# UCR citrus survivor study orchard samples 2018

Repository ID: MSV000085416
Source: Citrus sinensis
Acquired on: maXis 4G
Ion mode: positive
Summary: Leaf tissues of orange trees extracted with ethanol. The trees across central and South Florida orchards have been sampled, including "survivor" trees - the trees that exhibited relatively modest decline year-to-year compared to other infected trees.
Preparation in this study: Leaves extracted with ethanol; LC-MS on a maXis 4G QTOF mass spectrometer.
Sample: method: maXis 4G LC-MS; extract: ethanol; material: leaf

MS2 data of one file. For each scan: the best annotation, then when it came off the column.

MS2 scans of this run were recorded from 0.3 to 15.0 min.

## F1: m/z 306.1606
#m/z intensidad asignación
91.053 1
116.052 3
118.066 1
120.081 2
130.066 8 C9H8N+
134.060 100 C8H8NO+
135.062 10
144.045 2
146.060 2
171.093 4
175.087 5 C10H11N2O+
189.102 11 C11H13N2O+
199.084 4
232.101 5
247.122 10 C17H15N2+ loss of C2H5NO
248.121 2
275.119 18 C18H15N2O+ loss of CH5N
276.122 2
288.153 3
289.152 3
304.079 1
306.161 51 C19H20N3O+ (precursor)
Which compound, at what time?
Ion C19H20N3O+, likely [M+H]+ of C19H19N3O; structure open. Estimated probability 1.00. It comes off at 4.8 min.

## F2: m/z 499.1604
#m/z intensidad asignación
121.101 11 C9H13+
249.112 25 C14H17O4+
259.097 16 C15H15O4+
321.076 12 C19H13O5+
349.107 100 C21H17O5+
350.107 23
375.125 18 C23H19O5+
379.118 67 C22H19O6+
380.121 26
389.138 19 C24H21O5+
403.119 54 C24H19O6+ loss of C2H8O4
404.120 9
415.114 22
427.117 11 C26H19O6+ loss of H8O4
433.128 25 C25H21O7+ loss of CH6O3
445.128 31 C26H21O7+ loss of 3 H2O
463.139 35 C26H23O8+ loss of 2 H2O
463.284 10
464.149 9
481.148 79 C26H25O9+ loss of H2O
482.151 16
499.156 36 C26H27O10+ (precursor)
Identity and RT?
Ion C26H27O10+, likely [M+H]+ of C26H26O10; structure open. Estimated probability 0.97. It comes off at 3.5 min.

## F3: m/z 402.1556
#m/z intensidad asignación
177.128 1
238.048 1
240.060 1
250.049 3
256.067 1
267.049 2
268.056 4
269.064 2
273.070 1
282.072 2
295.084 1
296.055 32
297.060 5
298.053 2
298.108 1
311.079 6
326.023 1
326.103 100 C18H16NO5+ loss of C3H8O2
327.105 18
328.109 2
384.147 7
402.153 11 C21H24NO7+ (precursor)
Which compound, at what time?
Ion C21H24NO7+, likely [M+H]+ of C21H23NO7; structure open. Likely class: Quinolines and derivatives. Estimated probability 0.98. It comes off at 4.2 min.

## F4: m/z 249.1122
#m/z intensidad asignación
85.064 4
131.024 1
131.049 25 C9H7O+
132.054 3
133.063 3
148.037 1
159.044 3
161.058 2
167.102 1
179.070 1
189.004 1
189.054 100 C11H9O3+ loss of C3H8O
190.058 18
191.071 2
199.065 1
201.085 1
205.083 1
214.134 1
231.102 33 C14H15O3+ loss of H2O
232.101 3
233.122 1
249.111 7 C14H17O4+ (precursor)
Which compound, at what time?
Ion C14H17O4+, likely [M+H]+ of C14H16O4; structure open. Likely class: Coumarins and derivatives. Estimated probability 0.99. It comes off at 3.6 min.
Possible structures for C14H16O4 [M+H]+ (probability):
COc1ccc2ccc(=O)oc2c1CCC(C)O (in silico): 0.08
7-hydroxy-8-(2-hydroxy-3-methylbutan-2-yl)chromen-2-one, CC(C)C(C)(O)c1c(O)ccc2ccc(=O)oc12: 0.03
something else: 0.89

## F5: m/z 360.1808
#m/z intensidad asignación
130.064 6 C9H8N+
156.082 2
158.061 4 C10H8NO+
170.059 3
176.072 3
186.054 5 C11H8NO2+
188.070 32 C11H10NO2+
189.074 6
196.074 2
202.086 6 C12H12NO2+
208.075 6
216.102 35 C13H14NO2+
217.105 5
225.077 5
230.118 12 C14H16NO2+
231.100 2
240.101 10 C15H14NO2+
246.111 2
258.112 69 C15H16NO3+
259.114 11
276.123 7 C15H18NO4+ loss of C5H8O
360.181 100 C20H26NO5+ (precursor)
Identity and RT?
Ion C20H26NO5+, likely [M+H]+ of C20H25NO5; structure open. Likely class: Quinolines and derivatives. Estimated probability 0.94. It comes off at 4.7 min.

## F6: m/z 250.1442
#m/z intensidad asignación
91.054 3
107.049 20 C7H7O+
108.055 4
131.049 14 C9H7O+
134.061 6 C8H8NO+
135.068 17 C8H9NO+•
145.065 4
155.084 3
158.073 4
159.082 6
166.087 100 C9H12NO2+ loss of C5H8O
167.090 16
171.079 3
173.097 16 C12H13O+ loss of C2H7NO2
174.101 3
185.095 3
186.098 5
187.096 3
190.087 21 C11H12NO2+ loss of C3H8O
201.116 6
232.134 46 C14H18NO2+ loss of H2O
233.139 7
Which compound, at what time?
Ion formula C14H20NO3+; adduct and structure open. Likely class: Phenol ethers. Estimated probability 1.00. It comes off at 4.4 min.

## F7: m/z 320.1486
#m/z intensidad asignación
135.043 6
226.084 3
228.065 5
237.080 6
239.054 4
244.094 3
254.081 15 C15H12NO3+ loss of C2H10O2
258.110 8
269.104 9
270.111 11 C16H16NO3+ loss of CH6O2
272.091 23 C15H14NO4+ loss of C2H8O
285.062 7
286.107 6 C16H16NO4+ loss of CH6O
287.112 13
288.049 4
300.088 8
301.090 4
302.139 100 C17H20NO4+ loss of H2O
303.076 10
303.143 15
318.098 10
320.144 10
Annotation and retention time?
Ion C17H22NO5+, likely [M+H]+ of C17H21NO5; structure open. Likely class: Quinolines and derivatives. Estimated probability 0.93. It comes off at 4.1 min.

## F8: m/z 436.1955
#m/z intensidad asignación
85.028 3
99.044 3
105.031 5
136.061 3
147.044 6 C9H7O2+
162.059 2
167.071 3
198.124 3
201.005 2
224.106 7 C15H14NO+
225.114 4
226.086 11 C14H12NO2+
241.108 4
256.133 100 C16H18NO2+
257.137 31
259.102 3
274.144 39 C16H20NO3+
277.112 5
290.143 3
291.124 2
375.155 3
417.167 3
Identity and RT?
Ion C22H30NO8+, likely [M+H]+ of C22H29NO8; structure open. Estimated probability 0.94. It comes off at 3.4 min.

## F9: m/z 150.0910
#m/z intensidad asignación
91.054 2 C7H7+ loss of C2H5NO
103.055 1 C8H7+ loss of CH5NO
105.069 1 C8H9+ loss of CH3NO
117.057 1
118.041 1
118.064 15 C8H8N+ loss of CH4O
119.072 2
120.077 1
121.064 11 C8H9O+ loss of CH3N
123.080 2 C8H11O+ loss of HCN
133.065 2 C9H9O+ loss of NH3
135.068 4 C8H9NO+•
150.091 100 C9H12NO+ (precursor)
Annotation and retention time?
Ion formula C9H12NO+; adduct and structure open. Estimated probability 1.00. It comes off at 3.2 min.

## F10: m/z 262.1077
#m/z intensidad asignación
128.062 2
147.080 1
160.051 1
184.052 2
187.040 4 C11H7O3+ loss of C3H9NO
188.046 3
203.070 34 C12H11O3+ loss of C2H5NO
204.074 5
212.047 8
213.053 2
215.035 2
227.071 5 C14H11O3+ loss of H2O + NH3
230.057 6
245.082 100 C14H13O4+ loss of NH3
246.084 16
What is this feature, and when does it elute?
Ion formula C14H16NO4+; adduct and structure open. Estimated probability 1.00. It comes off at 3.8 min.

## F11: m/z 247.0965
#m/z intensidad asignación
119.049 2
131.049 2
147.043 12 C9H7O2+
148.047 2
158.063 1
159.044 4 C10H7O2+ loss of C4H8O2
175.038 72 C10H7O3+ loss of C4H8O
176.041 9
177.046 2
187.039 5 C11H7O3+ loss of C3H8O
187.075 2
188.080 2
189.055 3 C11H9O3+ loss of C3H6O
190.056 2
201.054 2
201.088 2
213.051 2
228.074 3
229.086 11 C14H13O3+ loss of H2O
230.089 4
245.119 3
247.096 100 C14H15O4+ (precursor)
Annotation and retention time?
Ion C14H15O4+, likely [M+H]+ of C14H14O4; structure open. Likely class: Coumarins and derivatives. Estimated probability 0.96. It comes off at 3.3 min.
Possible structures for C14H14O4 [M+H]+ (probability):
CC1(C)Oc2ccc3ccc(=O)oc3c2CC1O: 0.28
columbianetin, CC(C)(O)C1Cc2c(ccc3ccc(=O)oc23)O1: 0.14
CC1(CO)CCc2c(ccc3ccc(=O)oc23)O1: 0.11
CC(CO)C1Cc2c(ccc3ccc(=O)oc23)O1 (in silico): 0.08
CC1(C)OC1Cc1c(O)ccc2ccc(=O)oc12: 0.03
something else: 0.36

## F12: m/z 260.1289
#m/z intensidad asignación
118.065 13 C8H8N+
146.061 7 C9H8NO+
148.039 6 C8H6NO2+
173.060 3
174.056 7
176.071 7 C10H10NO2+ loss of C5H8O
189.054 4 C11H9O3+ loss of C4H9N
201.054 6 C12H9O3+ loss of C3H9N
202.028 2
203.034 3
204.066 100 C11H10NO3+ loss of C4H8
205.053 8
205.068 11
213.053 3
216.081 2
217.049 6
227.070 8
229.050 27
230.055 6
241.086 2
244.077 4
260.128 78 C15H18NO3+ (precursor)
What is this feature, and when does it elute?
Ion C15H18NO3+, likely [M+H]+ of C15H17NO3; structure open. Likely class: Quinolines and derivatives. Estimated probability 0.97. It comes off at 4.8 min.

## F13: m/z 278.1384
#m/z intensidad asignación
128.060 4
131.050 5 C9H7O+
141.070 9 C11H9+
159.117 6 C12H15+
169.065 5 C12H9O+
170.072 5
173.059 8 C11H9O2+
175.037 4
175.074 4
187.040 6
188.082 4
189.054 17 C11H9O3+ loss of C4H11NO
196.075 6 C13H10NO+ loss of C2H10O3
201.053 7 C12H9O3+ loss of C3H11NO
201.091 9 C13H13O2+ loss of C2H7NO2
213.085 4
219.101 12 C13H15O3+ loss of C2H5NO
219.175 20
228.101 5 C14H14NO2+ loss of CH6O2
243.101 100 C15H15O3+ loss of H2O + NH3
244.104 14
278.139 7 C15H20NO4+ (precursor)
Annotation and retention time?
Ion C15H20NO4+, likely [M+NH4]+ of C15H16O4; structure open. Likely class: Coumarins and derivatives. Estimated probability 0.94. It comes off at 3.9 min.

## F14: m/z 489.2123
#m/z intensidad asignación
95.014 17 C5H3O2+
95.048 16
159.079 17
161.059 66 C10H9O2+
175.039 16 C10H7O3+
243.101 29 C15H15O3+
244.067 15
249.130 15
259.097 46 C15H15O4+
260.100 16
369.168 64 C22H25O5+
370.174 25
409.202 35 C25H29O5+ loss of CH4O4
425.202 15
427.212 65 C25H31O6+ loss of CH2O3
428.215 16
443.208 31 C25H31O7+ loss of CH2O2
445.222 81 C25H33O7+ loss of CO2
446.225 30
453.190 17 C26H29O7+ loss of 2 H2O
471.208 16
489.214 100 C26H33O9+ (precursor)
Annotation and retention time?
Ion C26H33O9+, likely [M+H]+ of C26H32O9; structure open. Estimated probability 0.95. It comes off at 4.4 min.

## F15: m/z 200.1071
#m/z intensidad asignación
118.064 2 C8H8N+ loss of C5H6O
120.045 2 C7H6NO+ loss of C6H8
130.065 12 C9H8N+ loss of C4H6O
131.069 2
132.044 5 C8H6NO+ loss of C5H8
144.080 3 C10H10N+ loss of C3H4O
146.060 3 C9H8NO+ loss of C4H6
157.089 2
158.060 29 C10H8NO+ loss of C3H6
158.096 2 C11H12N+ loss of C2H2O
159.065 5
167.073 5 C12H9N+•
168.077 1
170.060 4 C11H8NO+ loss of C2H6
171.067 1
172.075 2 C11H10NO+ loss of C2H4
172.112 4 C12H14N+ loss of CO
182.096 10 C13H12N+ loss of H2O
183.101 1
184.075 2 C12H10NO+ loss of CH4
185.080 1
200.107 100 C13H14NO+ (precursor)
Which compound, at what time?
Ion formula C13H14NO+; adduct and structure open. Estimated probability 1.00. It comes off at 4.7 min.

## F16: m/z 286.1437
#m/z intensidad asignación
157.088 5 C11H11N+•
194.094 2
210.093 6 C14H12NO+ loss of C3H8O2
211.098 2
212.071 3 C13H10NO2+ loss of C4H10O
214.085 2 C13H12NO2+ loss of C4H8O
224.109 3
226.084 11
226.121 2
227.091 3
229.068 5
229.096 2
229.113 2
231.095 2
238.086 9 C15H12NO2+ loss of C2H8O
250.119 2
252.100 12 C16H14NO2+ loss of CH6O
253.108 16 C16H15NO2+•
268.134 32 C17H18NO2+ loss of H2O
269.140 9
284.106 2
286.143 100 C17H20NO3+ (precursor)
What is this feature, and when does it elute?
Ion C17H20NO3+, likely [M+H]+ of C17H19NO3; structure open. Estimated probability 0.93. It comes off at 3.3 min.

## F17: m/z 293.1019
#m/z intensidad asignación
134.058 3
149.059 3
165.058 5
173.060 3
177.055 5 C10H9O3+
178.026 3
189.055 5 C11H9O3+
193.048 6
205.049 22 C11H9O4+ loss of C4H8O2
206.053 3
217.050 8 C12H9O4+ loss of C3H8O2
218.053 4
219.065 3
221.046 32 C11H9O5+ loss of C4H8O
222.051 5
233.081 100 C13H13O4+ loss of C2H4O2
234.086 15
251.070 8
269.076 3
274.073 5
275.089 11
293.102 56 C15H17O6+ (precursor)
Which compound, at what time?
Ion C15H17O6+, likely [M+H]+ of C15H16O6; structure open. Likely class: Coumarins and derivatives. Estimated probability 0.98. It comes off at 3.3 min.
Possible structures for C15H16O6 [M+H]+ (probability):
Grandmarin, COc1cc2c(c3oc(=O)ccc13)C(O)C(O)C(C)(C)O2: 0.32
something else: 0.68

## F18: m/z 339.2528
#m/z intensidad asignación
105.070 8 C8H9+
107.085 8 C8H11+
119.085 15 C9H11+
121.101 8 C9H13+
131.086 8 C10H11+
133.102 11 C10H13+
145.100 14 C11H13+
147.116 8 C11H15+
159.117 26 C12H15+
161.132 99 C12H17+
162.138 6
173.134 6
177.127 7 C12H17O+
179.143 29 C12H19O+
180.148 7
201.164 53
202.166 7
219.175 100 C15H23O+
220.180 15
237.184 7 C15H25O2+
321.242 7 C20H33O3+ loss of H2O
339.254 54 C20H35O4+ (precursor)
Annotation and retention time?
Ion C20H35O4+, likely [M+H]+ of C20H34O4; structure open. Estimated probability 0.92. It comes off at 4.1 min.

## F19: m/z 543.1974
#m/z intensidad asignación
195.105 1
203.104 1
207.066 2
243.098 2
278.141 1
281.078 24 C15H14NaO4+
282.081 5
282.113 2
283.094 100 C15H16NaO4+
284.097 13
285.102 2
298.067 2
299.089 5 C15H16NaO5+
301.103 5 C15H18NaO5+
319.188 3
What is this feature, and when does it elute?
Ion formula C30H32NaO8+; adduct and structure open. Estimated probability 0.94. It comes off at 3.9 min.

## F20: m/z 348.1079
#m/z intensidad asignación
216.062 3
244.060 4 C13H10NO4+
261.026 3
272.053 6
273.060 4
275.043 6 C13H9NO6+•
276.050 5 C13H10NO6+ loss of C4H8O
277.050 4 C17H9O4+ loss of H9NO3
290.027 3
290.065 3 C14H12NO6+ loss of C3H6O
300.050 7 C15H10NO6+ loss of C2H8O
301.050 5
303.037 3
315.077 10
316.081 3
317.050 5
318.059 14 C15H12NO7+ loss of C2H6
319.064 4
332.078 4 C16H14NO7+ loss of CH4
333.084 44 C16H15NO7+•
334.088 5
348.108 100 C17H18NO7+ (precursor)
Identity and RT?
Ion C17H18NO7+, likely [M+H]+ of C17H17NO7; structure open. Likely class: Quinolines and derivatives. Estimated probability 0.96. It comes off at 3.7 min.
Possible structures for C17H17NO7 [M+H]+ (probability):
1,6-dihydroxy-2,3,4,5-tetramethoxy-10H-acridin-9-one, COc1c(OC)c(O)c2c(=O)c3ccc(O)c(OC)c3[nH]c2c1OC: 0.19
something else: 0.81

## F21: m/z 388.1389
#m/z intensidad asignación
184.046 7 C4H10NO7+
213.055 10 C13H9O3+
241.037 6
244.056 10 C10H12O7+•
272.054 13 C14H10NO5+
273.061 12
275.043 7
284.057 9 C15H10NO5+
285.063 49 C15H11NO5+•
286.070 11 C15H12NO5+
288.089 12
297.062 19 C16H11NO5+•
298.071 17 C16H12NO5+ loss of C4H10O2
300.085 76 C16H14NO5+ loss of C4H8O2
301.090 11
302.063 20
316.082 36 C16H14NO6+ loss of C4H8O
357.120 11 C19H19NO6+•
370.129 11 C20H20NO6+ loss of H2O
372.147 11
386.123 10
388.138 100 C20H22NO7+ (precursor)
What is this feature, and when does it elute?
Ion C20H22NO7+, likely [M+H]+ of C20H21NO7; structure open. Likely class: Quinolines and derivatives. Estimated probability 0.97. It comes off at 3.9 min.
Possible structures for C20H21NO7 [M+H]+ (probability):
Dihydroxycitracridone I, COc1c(O)ccc2c(=O)c3c(O)cc4c(c3n(C)c12)C(O)C(O)C(C)(C)O4: 0.31
COc1cc(O)c2c(=O)c3ccc(O)c(O)c3n(C)c2c1C(O)C1OC1(C)C (in silico): 0.03
something else: 0.66

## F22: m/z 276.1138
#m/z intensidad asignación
119.035 1
131.060 2 C8H7N2+
142.053 3 C9H6N2+•
157.076 15 C10H9N2+
158.079 2
159.056 8 C9H7N2O+
160.058 1
176.053 1
202.090 1
245.067 1
247.087 1 C16H11N2O+ loss of CH3N
256.129 1
257.757 1
259.098 1
262.086 1
276.113 100 C17H14N3O+ (precursor)
What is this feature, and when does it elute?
Ion C17H14N3O+, likely [M+H]+ of C17H13N3O; structure open. Likely class: Diazanaphthalenes. Estimated probability 0.96. It comes off at 3.7 min.

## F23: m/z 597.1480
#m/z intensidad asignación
109.029 3
127.036 3
233.083 2
242.080 8
243.081 2
245.067 2
273.062 13 C15H10N2NaO2+
288.088 17 C15H14NO5+
289.095 3
310.070 100
311.009 6
311.070 16
312.015 2
312.073 2
347.032 2
352.216 2
380.066 2
526.052 2
569.081 9
584.105 4
585.100 3
594.291 2
What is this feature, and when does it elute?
Ion formula C30H26N2NaO10+; adduct and structure open. Estimated probability 0.96. It comes off at 4.2 min.

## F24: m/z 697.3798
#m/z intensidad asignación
107.085 18 C8H11+
119.084 14
121.101 40 C9H13+
133.100 23 C10H13+
145.098 14
157.102 25 C12H13+
158.105 14
159.120 23
171.116 18 C13H15+
173.131 13
207.065 13 C11H11O4+
259.101 32 C8H19O9+
281.079 100 C17H13O4+
299.090 21 C17H15O5+
441.154 54
463.284 72
464.285 25
481.297 48
482.300 18
499.307 37 C30H43O6+
500.313 22 C30H44O6+•
661.351 14
Which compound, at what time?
Ion formula C36H57O13+; adduct and structure open. Estimated probability 0.94. It comes off at 3.5 min.

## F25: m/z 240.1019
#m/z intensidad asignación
77.038 2
91.054 2
95.048 2
105.033 100 C7H5O+
106.036 5
118.065 16 C8H8N+
119.047 2
119.068 2
122.060 7 C7H8NO+
131.050 2
144.083 1
145.063 1
227.063 2
240.103 52 C15H14NO2+ (precursor)
What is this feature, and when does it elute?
Ion formula C15H14NO2+; adduct and structure open. Estimated probability 1.00. It comes off at 4.4 min.
